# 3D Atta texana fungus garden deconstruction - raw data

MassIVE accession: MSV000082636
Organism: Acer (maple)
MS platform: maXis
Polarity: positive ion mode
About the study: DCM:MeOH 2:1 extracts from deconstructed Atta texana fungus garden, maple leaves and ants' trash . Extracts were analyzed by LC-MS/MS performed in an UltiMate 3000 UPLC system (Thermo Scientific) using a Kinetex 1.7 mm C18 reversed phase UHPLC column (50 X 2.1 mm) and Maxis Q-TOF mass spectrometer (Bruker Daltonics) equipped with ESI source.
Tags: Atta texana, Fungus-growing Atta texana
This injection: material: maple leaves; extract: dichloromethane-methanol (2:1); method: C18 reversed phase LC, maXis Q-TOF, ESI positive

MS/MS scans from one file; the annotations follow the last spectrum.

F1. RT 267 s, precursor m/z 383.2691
strong (>30%): 192.138 [C12H18NO+] 119.049 [C8H7O+]
medium (5-30%): 193.141
F2. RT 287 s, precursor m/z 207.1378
strong (>30%): 171.117 [C13H15+ loss of 2 H2O] 147.117 [C11H15+ loss of C2H4O2] 143.086 [C11H11+ loss of C2H8O2] 119.086 [C9H11+ loss of C4H8O2] 117.070 [C9H9+ loss of C4H10O2] 105.070 [C8H9+]
medium (5-30%): 207.139 [C13H19O2+ precursor] 189.129 188.083 161.136 155.066 151.112 [C10H15O+ loss of C3H4O] 148.124 [C11H16+•] 147.084 147.045 146.110 145.100 141.089 141.069 [C11H9+ loss of C2H10O2] 141.022 139.111 [C9H15O+ loss of C4H4O] 135.105 133.100 133.067 131.082 129.069 [C10H9+ loss of C3H10O2] 128.064 121.106 121.063 115.055 109.095 109.066 107.084 97.067 96.059 95.048
F3. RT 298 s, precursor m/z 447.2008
strong (>30%): 231.102 [C14H15O3+] 219.101 [C13H15O3+] 204.078 [C12H12O3+•] 188.083 [C12H12O2+•] 181.086 [C10H13O3+]
medium (5-30%): 411.177 380.163 368.160 365.136 [C22H21O5+ loss of C2H10O3] 358.141 353.138 [C21H21O5+ loss of C3H10O3] 349.144 344.120 343.117 [C19H19O6+] 328.136 261.110 249.111 233.114 232.106 220.104 218.092 205.081 202.098 189.090 189.052 187.072 182.091 166.062 [C9H10O3+•]
weak (<5%): 384.149 381.134 359.145 321.109 315.123 [C18H19O5+] 284.104 207.100 159.077
F4. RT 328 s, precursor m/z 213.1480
strong (>30%): 135.117 [C10H15+ loss of C2H6O3] 135.081 [C9H11O+ loss of C3H10O2] 125.060 [C7H9O2+ loss of C5H12O] 111.045 [C6H7O2+] 107.086 [C8H11+]
medium (5-30%): 195.138 [C12H19O2+ loss of H2O] 181.123 [C11H17O2+ loss of CH4O] 163.113 153.128 152.081 146.101 145.101 [C11H13+ loss of CH8O3] 139.074 138.066 137.061 136.081 130.077 [C10H10+•] 126.062 122.072 [C8H10O+•] 119.085 [C9H11+ loss of C3H10O3] 113.060 [C6H9O2+] 112.050 111.081 [C7H11O+] 109.065 [C7H9O+] 107.051 105.070 [C8H9+] 97.065 [C6H9O+] 95.086 [C7H11+]
weak (<5%): 182.122 143.087 136.121 129.068 128.063 121.062 120.095 108.089
F5. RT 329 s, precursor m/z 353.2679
strong (>30%): 261.221 [C18H29O+ loss of C3H8O3] 149.131 [C11H17+] 135.117 [C10H15+] 133.102 [C10H13+] 131.084 121.101 [C9H13+] 109.101 [C8H13+] 107.087 95.086 [C7H11+]
medium (5-30%): 292.228 262.224 243.208 205.160 201.163 191.141 187.149 177.163 [C13H21+] 175.147 174.137 173.131 165.128 [C11H17O+] 163.148 [C12H19+] 161.132 [C12H17+] 160.123 159.116 147.117 [C11H15+] 146.103 145.101 [C11H13+] 137.132 [C10H17+] 123.116 [C9H15+] 122.108 120.090 119.084 117.069 108.087 105.069 [C8H9+]
F6. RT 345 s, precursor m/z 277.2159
strong (>30%): 277.216 [C18H29O2+ precursor] 149.131 [C11H17+] 135.116 [C10H15+] 121.101 [C9H13+] 119.085 [C9H11+] 107.086 [C8H11+] 105.071 [C8H9+]
medium (5-30%): 241.197 235.170 [C15H23O2+ loss of C3H6] 221.154 [C14H21O2+ loss of C4H8] 207.140 203.145 199.148 [C15H19+ loss of C3H10O2] 185.129 175.149 [C13H19+] 175.112 [C12H15O+] 173.132 [C13H17+] 163.150 161.131 157.099 147.117 [C11H15+] 147.044 145.099 143.086 [C11H11+] 136.120 134.104 133.101 [C10H13+] 132.088 131.086 [C10H11+] 129.070 [C10H9+] 123.081 [C8H11O+] 117.071 [C9H9+] 109.102 108.091 106.078 95.086 [C7H11+]
F7. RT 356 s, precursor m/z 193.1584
strong (>30%): 109.064 [C7H9O+ loss of C6H12]
medium (5-30%): 176.148 175.150 151.111 [C10H15O+ loss of C3H6] 137.097 135.116 [C10H15+ loss of C3H6O] 135.042 133.102 [C10H13+ loss of C3H8O] 123.079 119.084 119.050 110.069 109.100 107.084 107.050 105.070 [C8H9+ loss of C5H12O] 96.090 96.054 95.085 [C7H11+ loss of C6H10O] 95.049 [C6H7O+ loss of C7H14]
weak (<5%): 191.082 180.104 179.084 175.113 160.122 160.082 159.092 154.074 152.116 147.117 146.093 145.104 136.080 136.053 131.084 120.091
F8. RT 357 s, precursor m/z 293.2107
strong (>30%): 149.096 [C10H13O+] 107.086 [C8H11+] 107.049 [C7H7O+] 105.070 [C8H9+]
medium (5-30%): 275.199 [C18H27O2+ loss of H2O] 247.203 233.152 229.193 187.146 187.110 177.126 173.132 [C13H17+] 163.111 [C11H15O+] 159.117 [C12H15+] 150.100 147.117 [C11H15+] 145.102 [C11H13+] 135.117 [C10H15+] 135.080 [C9H11O+] 133.099 131.085 [C10H11+] 125.097 123.078 121.100 121.065 [C8H9O+] 120.089 119.085 [C9H11+] 117.070 [C9H9+] 109.101 [C8H13+] 95.087
weak (<5%): 276.203 161.131 [C12H17+] 143.087 133.062 115.054 [C9H7+] 111.078

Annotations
F1 (383.2691): Ion formula C24H35N2O2+; adduct and structure open. Likely class: Benzene and substituted derivatives.
F2 (207.1378): Ion formula C13H19O2+; adduct and structure open. Confidence 1.00.
F3 (447.2008): Putatively epiyangambin (C24H30O8, [M+H]+): COc1cc(C2OCC3C(c4cc(OC)c(OC)c(OC)c4)OCC23)cc(OC)c1OC
F4 (213.1480): Ion formula C12H21O3+; adduct and structure open. Confidence 1.00.
F5 (353.2679): Ion formula C21H37O4+; adduct and structure open. Confidence 1.00.
F6 (277.2159): Ion formula C18H29O2+; adduct and structure open.
F7 (193.1584): Ion C13H21O+, likely [M+H]+ of C13H20O; structure open. Confidence 0.90.
F8 (293.2107): Ion formula C18H29O3+; adduct and structure open. Confidence 1.00.
